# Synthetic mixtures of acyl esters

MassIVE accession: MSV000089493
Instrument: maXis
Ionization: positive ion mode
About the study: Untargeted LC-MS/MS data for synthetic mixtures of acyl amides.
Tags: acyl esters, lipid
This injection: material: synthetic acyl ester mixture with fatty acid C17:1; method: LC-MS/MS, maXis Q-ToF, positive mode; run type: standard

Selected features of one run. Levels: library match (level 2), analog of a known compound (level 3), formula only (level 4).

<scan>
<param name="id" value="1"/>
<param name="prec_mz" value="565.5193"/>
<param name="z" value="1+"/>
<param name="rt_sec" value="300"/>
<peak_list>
<pt mz="149.1321" intensity="27" ann="C11H17+"/>
<pt mz="153.1270" intensity="15" ann="C10H17O+"/>
<pt mz="163.1466" intensity="17"/>
<pt mz="177.1654" intensity="10"/>
<pt mz="191.1781" intensity="11"/>
<pt mz="247.2419" intensity="42" ann="C18H31+"/>
<pt mz="248.2448" intensity="14"/>
<pt mz="265.2524" intensity="100" ann="C18H33O+"/>
<pt mz="266.2560" intensity="16"/>
<pt mz="529.4970" intensity="10" ann="C36H65O2+ (2 H2O lost)"/>
</peak_list>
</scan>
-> Composition C36H69O4+; not identified further. Class: Fatty Acyls.

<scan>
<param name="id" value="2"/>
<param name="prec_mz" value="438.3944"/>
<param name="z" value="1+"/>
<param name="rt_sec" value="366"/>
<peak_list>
<pt mz="149.1329" intensity="4"/>
<pt mz="153.1277" intensity="64" ann="C10H17O+"/>
<pt mz="154.1305" intensity="11"/>
<pt mz="170.1537" intensity="100" ann="C10H20NO+"/>
<pt mz="171.1562" intensity="9"/>
<pt mz="172.1331" intensity="17" ann="C9H18NO2+"/>
<pt mz="174.1501" intensity="20"/>
<pt mz="179.1053" intensity="4"/>
<pt mz="188.1639" intensity="10" ann="C10H22NO2+"/>
<pt mz="193.0831" intensity="5"/>
</peak_list>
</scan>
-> Composition C27H52NO3+; not identified further.

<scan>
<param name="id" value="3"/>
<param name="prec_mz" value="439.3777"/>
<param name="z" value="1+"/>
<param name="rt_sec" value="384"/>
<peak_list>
<pt mz="149.1320" intensity="19" ann="C11H17+"/>
<pt mz="153.1268" intensity="100" ann="C10H17O+"/>
<pt mz="154.1291" intensity="11"/>
<pt mz="167.1436" intensity="7" ann="C11H19O+"/>
<pt mz="171.1375" intensity="31" ann="C10H19O2+"/>
<pt mz="193.0837" intensity="6"/>
<pt mz="223.0937" intensity="5"/>
<pt mz="233.2265" intensity="20" ann="C17H29+"/>
<pt mz="237.1104" intensity="6"/>
<pt mz="251.2376" intensity="36"/>
</peak_list>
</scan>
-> C27H50O4, seen as [M+H]+: FA 17:1 ester of 3-hydroxydecanoic acid. (fatty acid ester)

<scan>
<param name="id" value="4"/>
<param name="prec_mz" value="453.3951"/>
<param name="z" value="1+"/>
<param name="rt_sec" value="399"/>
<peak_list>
<pt mz="149.1321" intensity="100" ann="C11H17+"/>
<pt mz="150.1362" intensity="12"/>
<pt mz="153.1279" intensity="18" ann="C10H17O+"/>
<pt mz="167.1420" intensity="57" ann="C11H19O+"/>
<pt mz="168.1446" intensity="11"/>
<pt mz="177.1648" intensity="9"/>
<pt mz="185.1534" intensity="22" ann="C11H21O2+"/>
<pt mz="233.2245" intensity="13"/>
<pt mz="251.2369" intensity="33" ann="C17H31O+"/>
<pt mz="252.2395" intensity="10"/>
</peak_list>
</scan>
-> C28H52O4, seen as [M+H]+: *OC(CCCCCCCC)CC(=O)O with * = one 17:1 acyl chain. The chain is known only by its carbons and double bonds.

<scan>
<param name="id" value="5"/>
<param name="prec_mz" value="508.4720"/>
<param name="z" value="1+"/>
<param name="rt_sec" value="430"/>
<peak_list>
<pt mz="149.1328" intensity="44" ann="C11H17+"/>
<pt mz="153.1260" intensity="22"/>
<pt mz="205.1942" intensity="74" ann="C15H25+"/>
<pt mz="223.2064" intensity="78"/>
<pt mz="233.2278" intensity="29"/>
<pt mz="240.2310" intensity="100" ann="C15H30NO+"/>
<pt mz="241.2168" intensity="32" ann="C15H29O2+"/>
<pt mz="251.2363" intensity="60" ann="C17H31O+"/>
<pt mz="258.2425" intensity="83" ann="C15H32NO2+"/>
<pt mz="473.4355" intensity="24" ann="C32H57O2+ (H2O + NH3 lost)"/>
</peak_list>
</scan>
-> Composition C32H62NO3+; not identified further.

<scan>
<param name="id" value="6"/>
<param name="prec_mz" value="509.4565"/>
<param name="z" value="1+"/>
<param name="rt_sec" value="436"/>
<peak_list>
<pt mz="149.1323" intensity="52" ann="C11H17+"/>
<pt mz="151.1476" intensity="21" ann="C11H19+"/>
<pt mz="163.1481" intensity="26" ann="C12H19+"/>
<pt mz="205.1951" intensity="30" ann="C15H25+"/>
<pt mz="223.2047" intensity="38" ann="C15H27O+"/>
<pt mz="233.2258" intensity="44" ann="C17H29+"/>
<pt mz="251.2373" intensity="100" ann="C17H31O+"/>
<pt mz="473.4355" intensity="46" ann="C32H57O2+ (2 H2O lost)"/>
<pt mz="474.4408" intensity="23"/>
<pt mz="491.4489" intensity="33"/>
</peak_list>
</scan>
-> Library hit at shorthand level: *OCCCCCCCCCCCCCCC(=O)O with * = one 17:1 acyl chain | C32H60O4 | [M+H]+.

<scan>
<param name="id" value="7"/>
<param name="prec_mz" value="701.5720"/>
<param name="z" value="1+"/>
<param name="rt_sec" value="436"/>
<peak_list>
<pt mz="213.1633" intensity="6" ann="C16H21+"/>
<pt mz="245.1527" intensity="18" ann="C16H21O2+"/>
<pt mz="319.2416" intensity="9" ann="C24H31+"/>
<pt mz="337.2526" intensity="24" ann="C24H33O+"/>
<pt mz="338.2552" intensity="6"/>
<pt mz="355.2625" intensity="37" ann="C24H35O2+"/>
<pt mz="356.2660" intensity="9"/>
<pt mz="397.3098" intensity="100" ann="C27H41O2+"/>
<pt mz="398.3130" intensity="30"/>
<pt mz="415.3201" intensity="6" ann="C27H43O3+"/>
</peak_list>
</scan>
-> [M+H]+ of C44H76O6: CCCCCCCCC=CCCCCCCCCCC(=O)OC1CCC2(C)C(C1)CC(O)C1C2CC(O)C2(C)C(C(C)CCC(=O)O)CCC12, or an isomer much like it. Class: Steroids and steroid derivatives.

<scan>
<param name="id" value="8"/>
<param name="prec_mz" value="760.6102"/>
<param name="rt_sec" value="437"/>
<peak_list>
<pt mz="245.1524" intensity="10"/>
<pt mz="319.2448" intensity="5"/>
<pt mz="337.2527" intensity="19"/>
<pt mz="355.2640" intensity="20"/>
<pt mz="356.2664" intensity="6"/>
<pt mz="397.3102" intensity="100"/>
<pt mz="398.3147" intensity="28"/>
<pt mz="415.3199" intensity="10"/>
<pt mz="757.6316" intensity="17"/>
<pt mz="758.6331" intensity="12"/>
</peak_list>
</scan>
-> No annotation.

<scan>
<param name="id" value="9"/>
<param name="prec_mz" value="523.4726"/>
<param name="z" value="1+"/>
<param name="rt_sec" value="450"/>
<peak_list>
<pt mz="149.1315" intensity="54" ann="C11H17+"/>
<pt mz="151.1480" intensity="24" ann="C11H19+"/>
<pt mz="163.1478" intensity="29" ann="C12H19+"/>
<pt mz="219.2109" intensity="45" ann="C16H27+"/>
<pt mz="233.2255" intensity="55" ann="C17H29+"/>
<pt mz="237.2213" intensity="40" ann="C16H29O+"/>
<pt mz="251.2365" intensity="100" ann="C17H31O+"/>
<pt mz="254.2472" intensity="28"/>
<pt mz="487.4524" intensity="50"/>
<pt mz="505.4614" intensity="30" ann="C33H61O3+ (H2O lost)"/>
</peak_list>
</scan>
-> Composition C33H63O4+; not identified further. Class: Fatty Acyls.

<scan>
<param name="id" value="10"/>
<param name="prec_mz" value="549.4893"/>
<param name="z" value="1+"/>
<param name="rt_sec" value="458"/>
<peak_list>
<pt mz="147.1164" intensity="53" ann="C11H15+"/>
<pt mz="149.1323" intensity="31" ann="C11H17+"/>
<pt mz="161.1324" intensity="64" ann="C12H17+"/>
<pt mz="163.1466" intensity="38"/>
<pt mz="175.1463" intensity="35"/>
<pt mz="179.1428" intensity="27" ann="C12H19O+"/>
<pt mz="189.1631" intensity="27" ann="C14H21+"/>
<pt mz="193.1577" intensity="29" ann="C13H21O+"/>
<pt mz="245.2265" intensity="88" ann="C18H29+"/>
<pt mz="263.2373" intensity="100" ann="C18H31O+"/>
</peak_list>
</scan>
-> Composition C35H65O4+; not identified further. Class: Fatty Acyls.

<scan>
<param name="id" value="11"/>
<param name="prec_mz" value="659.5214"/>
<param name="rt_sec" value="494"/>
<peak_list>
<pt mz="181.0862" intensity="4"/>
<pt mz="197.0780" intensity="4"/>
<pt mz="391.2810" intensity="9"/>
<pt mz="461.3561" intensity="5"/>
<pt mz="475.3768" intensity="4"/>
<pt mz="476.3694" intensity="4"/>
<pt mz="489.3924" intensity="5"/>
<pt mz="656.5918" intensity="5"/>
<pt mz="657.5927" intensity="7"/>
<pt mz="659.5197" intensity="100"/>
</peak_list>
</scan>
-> Unknown.

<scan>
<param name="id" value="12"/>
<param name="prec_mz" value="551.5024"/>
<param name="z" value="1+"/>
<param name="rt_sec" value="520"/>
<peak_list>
<pt mz="149.1315" intensity="47" ann="C11H17+"/>
<pt mz="205.1950" intensity="30" ann="C15H25+"/>
<pt mz="223.2052" intensity="39" ann="C15H27O+"/>
<pt mz="233.2260" intensity="49" ann="C17H29+"/>
<pt mz="251.2360" intensity="100" ann="C17H31O+"/>
<pt mz="252.2400" intensity="21"/>
<pt mz="473.4355" intensity="55" ann="C32H57O2+ (C3H10O2 lost)"/>
<pt mz="474.4399" intensity="20"/>
<pt mz="491.4457" intensity="57" ann="C32H59O3+ (C3H8O lost)"/>
<pt mz="492.4482" intensity="24"/>
</peak_list>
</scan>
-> Composition C35H67O4+; not identified further. Class: Fatty Acyls.

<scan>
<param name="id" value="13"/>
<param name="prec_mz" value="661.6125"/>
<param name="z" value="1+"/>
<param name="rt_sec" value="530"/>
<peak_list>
<pt mz="149.1318" intensity="33" ann="C11H17+"/>
<pt mz="165.1268" intensity="42" ann="C11H17O+"/>
<pt mz="167.1434" intensity="30" ann="C11H19O+"/>
<pt mz="175.1489" intensity="34"/>
<pt mz="189.1645" intensity="27" ann="C14H21+"/>
<pt mz="245.2263" intensity="96" ann="C18H29+"/>
<pt mz="263.2361" intensity="100" ann="C18H31O+"/>
<pt mz="281.2459" intensity="28"/>
<pt mz="426.4326" intensity="95"/>
<pt mz="659.5230" intensity="29"/>
</peak_list>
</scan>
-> Composition C43H81O4+; not identified further.

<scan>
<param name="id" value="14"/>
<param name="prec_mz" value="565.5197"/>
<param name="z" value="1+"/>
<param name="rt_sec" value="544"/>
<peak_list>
<pt mz="149.1323" intensity="52" ann="C11H17+"/>
<pt mz="163.1475" intensity="28" ann="C12H19+"/>
<pt mz="219.2105" intensity="29" ann="C16H27+"/>
<pt mz="233.2262" intensity="55" ann="C17H29+"/>
<pt mz="237.2206" intensity="32" ann="C16H29O+"/>
<pt mz="251.2369" intensity="100" ann="C17H31O+"/>
<pt mz="265.2511" intensity="22"/>
<pt mz="487.4494" intensity="56" ann="C33H59O2+ (C3H10O2 lost)"/>
<pt mz="505.4629" intensity="67"/>
<pt mz="506.4651" intensity="22"/>
</peak_list>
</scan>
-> Composition C36H69O4+; not identified further. Class: Fatty Acyls.

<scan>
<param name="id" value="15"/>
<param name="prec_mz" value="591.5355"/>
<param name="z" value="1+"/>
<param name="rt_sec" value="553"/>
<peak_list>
<pt mz="147.1166" intensity="30" ann="C11H15+"/>
<pt mz="149.1313" intensity="26" ann="C11H17+"/>
<pt mz="151.1109" intensity="26" ann="C10H15O+"/>
<pt mz="161.1316" intensity="32" ann="C12H17+"/>
<pt mz="165.1275" intensity="25" ann="C11H17O+"/>
<pt mz="175.1469" intensity="27" ann="C13H19+"/>
<pt mz="179.1430" intensity="23" ann="C12H19O+"/>
<pt mz="245.2265" intensity="100" ann="C18H29+"/>
<pt mz="263.2374" intensity="97" ann="C18H31O+"/>
<pt mz="589.4304" intensity="28"/>
</peak_list>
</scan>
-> Composition C38H71O4+; not identified further. Class: Fatty Acyls.

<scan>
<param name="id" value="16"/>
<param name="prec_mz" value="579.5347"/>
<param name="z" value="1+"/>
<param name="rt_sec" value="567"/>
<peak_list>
<pt mz="149.1311" intensity="42"/>
<pt mz="219.2116" intensity="23"/>
<pt mz="233.2262" intensity="24" ann="C17H29+"/>
<pt mz="237.2205" intensity="35" ann="C16H29O+"/>
<pt mz="247.2417" intensity="44" ann="C18H31+"/>
<pt mz="251.2366" intensity="35" ann="C17H31O+"/>
<pt mz="265.2529" intensity="100" ann="C18H33O+"/>
<pt mz="501.4673" intensity="38" ann="C34H61O2+ (C3H10O2 lost)"/>
<pt mz="519.4772" intensity="56" ann="C34H63O3+ (C3H8O lost)"/>
<pt mz="576.4157" intensity="39"/>
</peak_list>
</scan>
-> Composition C37H71O4+; not identified further. Class: Fatty Acyls.

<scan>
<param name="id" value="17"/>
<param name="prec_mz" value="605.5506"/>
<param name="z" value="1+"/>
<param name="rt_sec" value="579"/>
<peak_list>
<pt mz="147.1158" intensity="34" ann="C11H15+"/>
<pt mz="149.1332" intensity="27" ann="C11H17+"/>
<pt mz="151.1122" intensity="22" ann="C10H15O+"/>
<pt mz="161.1325" intensity="29" ann="C12H17+"/>
<pt mz="163.1478" intensity="28" ann="C12H19+"/>
<pt mz="165.1267" intensity="27" ann="C11H17O+"/>
<pt mz="175.1479" intensity="27" ann="C13H19+"/>
<pt mz="179.1429" intensity="31" ann="C12H19O+"/>
<pt mz="245.2256" intensity="100" ann="C18H29+"/>
<pt mz="263.2372" intensity="76" ann="C18H31O+"/>
</peak_list>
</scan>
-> Composition C39H73O4+; not identified further. Class: Fatty Acyls.

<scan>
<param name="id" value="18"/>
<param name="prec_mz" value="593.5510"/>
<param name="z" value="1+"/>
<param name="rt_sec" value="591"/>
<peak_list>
<pt mz="149.1319" intensity="29" ann="C11H17+"/>
<pt mz="153.1271" intensity="33" ann="C10H17O+"/>
<pt mz="163.1477" intensity="23" ann="C12H19+"/>
<pt mz="167.1424" intensity="22" ann="C11H19O+"/>
<pt mz="177.1635" intensity="23" ann="C13H21+"/>
<pt mz="181.1577" intensity="20" ann="C12H21O+"/>
<pt mz="195.1742" intensity="19" ann="C13H23O+"/>
<pt mz="247.2422" intensity="75" ann="C18H31+"/>
<pt mz="265.2528" intensity="100" ann="C18H33O+"/>
<pt mz="283.2632" intensity="36" ann="C18H35O2+"/>
</peak_list>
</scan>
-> Composition C38H73O4+; not identified further. Class: Fatty Acyls.
